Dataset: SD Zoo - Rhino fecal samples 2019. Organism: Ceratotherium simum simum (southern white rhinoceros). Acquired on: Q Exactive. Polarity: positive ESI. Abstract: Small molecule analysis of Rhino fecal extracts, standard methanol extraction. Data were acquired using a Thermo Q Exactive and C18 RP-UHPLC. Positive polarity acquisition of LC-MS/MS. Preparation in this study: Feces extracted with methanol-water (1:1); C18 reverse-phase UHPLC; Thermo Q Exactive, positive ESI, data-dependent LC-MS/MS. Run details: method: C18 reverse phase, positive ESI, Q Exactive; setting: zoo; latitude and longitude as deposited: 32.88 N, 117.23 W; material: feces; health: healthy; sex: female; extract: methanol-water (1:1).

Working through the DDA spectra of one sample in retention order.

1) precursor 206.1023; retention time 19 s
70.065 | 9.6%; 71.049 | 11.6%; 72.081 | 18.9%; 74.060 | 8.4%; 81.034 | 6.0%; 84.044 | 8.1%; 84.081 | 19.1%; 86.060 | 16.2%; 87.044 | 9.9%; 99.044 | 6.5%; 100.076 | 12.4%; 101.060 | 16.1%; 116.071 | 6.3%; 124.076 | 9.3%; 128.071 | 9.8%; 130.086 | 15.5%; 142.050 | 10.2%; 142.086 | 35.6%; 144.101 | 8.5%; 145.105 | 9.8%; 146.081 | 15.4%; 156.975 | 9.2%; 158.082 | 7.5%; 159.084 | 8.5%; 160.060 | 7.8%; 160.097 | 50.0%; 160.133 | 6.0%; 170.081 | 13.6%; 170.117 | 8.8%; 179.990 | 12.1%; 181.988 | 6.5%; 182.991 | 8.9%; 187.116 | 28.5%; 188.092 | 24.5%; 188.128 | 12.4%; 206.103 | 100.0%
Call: Ion C8H16NO5+, likely [M+H]+ of C8H15NO5; structure open. Confidence 0.92.
Annotated peaks: 206.103 = C8H16NO5+ precursor; 188.092 = C8H14NO4+ (loss of H2O); 170.081 = C8H12NO3+ (loss of 2 H2O); 160.097 = C7H14NO3+ (loss of CH2O2); 160.060 = C6H10NO4+ (loss of C2H6O); 146.081 = C6H12NO3+ (loss of C2H4O2); 144.101 = C7H14NO2+ (loss of CH2O3); 142.086 = C7H12NO2+ (loss of CH2O2 + H2O); 142.050 = C6H8NO3+ (loss of C2H8O2); 130.086 = C6H12NO2+ (loss of C2H4O3); 128.071 = C6H10NO2+ (loss of C2H6O3); 124.076 = C7H10NO+ (loss of CH6O4); 116.071 = C5H10NO2+ (loss of C3H6O3); 101.060 = C5H9O2+; 100.076 = C5H10NO+; 99.044 = C5H7O2+; 87.044 = C4H7O2+; 86.060 = C4H8NO+; 84.081 = C5H10N+; 84.044 = C4H6NO+; 81.034 = C5H5O+; 74.060 = C3H8NO+; 72.081 = C4H10N+; 71.049 = C4H7O+; 70.065 = C4H8N+
Ranked candidates for C8H15NO5 [M+H]+: CCC(NC(C(=O)O)C(C)O)C(=O)O (7%); O=C(O)CCCC(NCCO)C(=O)O (in silico) (5%); none of these (88%)

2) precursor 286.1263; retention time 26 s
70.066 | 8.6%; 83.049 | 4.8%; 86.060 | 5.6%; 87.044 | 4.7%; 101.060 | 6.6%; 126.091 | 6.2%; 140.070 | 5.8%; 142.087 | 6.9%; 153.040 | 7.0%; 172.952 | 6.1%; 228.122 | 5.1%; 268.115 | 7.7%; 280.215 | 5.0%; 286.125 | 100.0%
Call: Ion C11H21NNaO6+, likely [M+Na]+ of C11H21NO6; structure open. Likely class: Carboxylic acids and derivatives. Another ion of the same compound would help confirm this. Confidence 0.90.
Annotated peaks: 286.125 = C11H21NNaO6+ precursor; 268.115 = C11H19NNaO5+ (loss of H2O); 142.087 = C7H12NO2+; 140.070 = C7H10NO2+; 126.091 = C7H12NO+; 101.060 = C5H9O2+; 87.044 = C4H7O2+; 86.060 = C4H8NO+; 83.049 = C5H7O+; 70.066 = C4H8N+

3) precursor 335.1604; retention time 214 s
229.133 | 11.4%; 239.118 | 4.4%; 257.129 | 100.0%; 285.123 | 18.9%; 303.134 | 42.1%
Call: Ion C17H23N2O5+, likely [M+H]+ of C17H22N2O5; structure open. Confidence 0.91.
Annotated peaks: 303.134 = C16H19N2O4+ (loss of CH4O); 285.123 = C16H17N2O3+ (loss of CH6O2); 257.129 = C15H17N2O2+ (loss of C2H6O3); 239.118 = C15H15N2O+ (loss of C2H8O4); 229.133 = C14H17N2O+

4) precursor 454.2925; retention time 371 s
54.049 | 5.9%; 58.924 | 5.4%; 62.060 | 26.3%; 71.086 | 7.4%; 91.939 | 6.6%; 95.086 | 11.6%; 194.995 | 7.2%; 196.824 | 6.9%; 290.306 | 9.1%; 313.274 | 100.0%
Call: Level 3: LPE 16:0 | C21H44NO7P | [M+H]+.
Annotated peaks: 313.274 = C19H37O3+; 95.086 = C7H11+; 71.086 = C5H11+; 62.060 = C2H8NO+
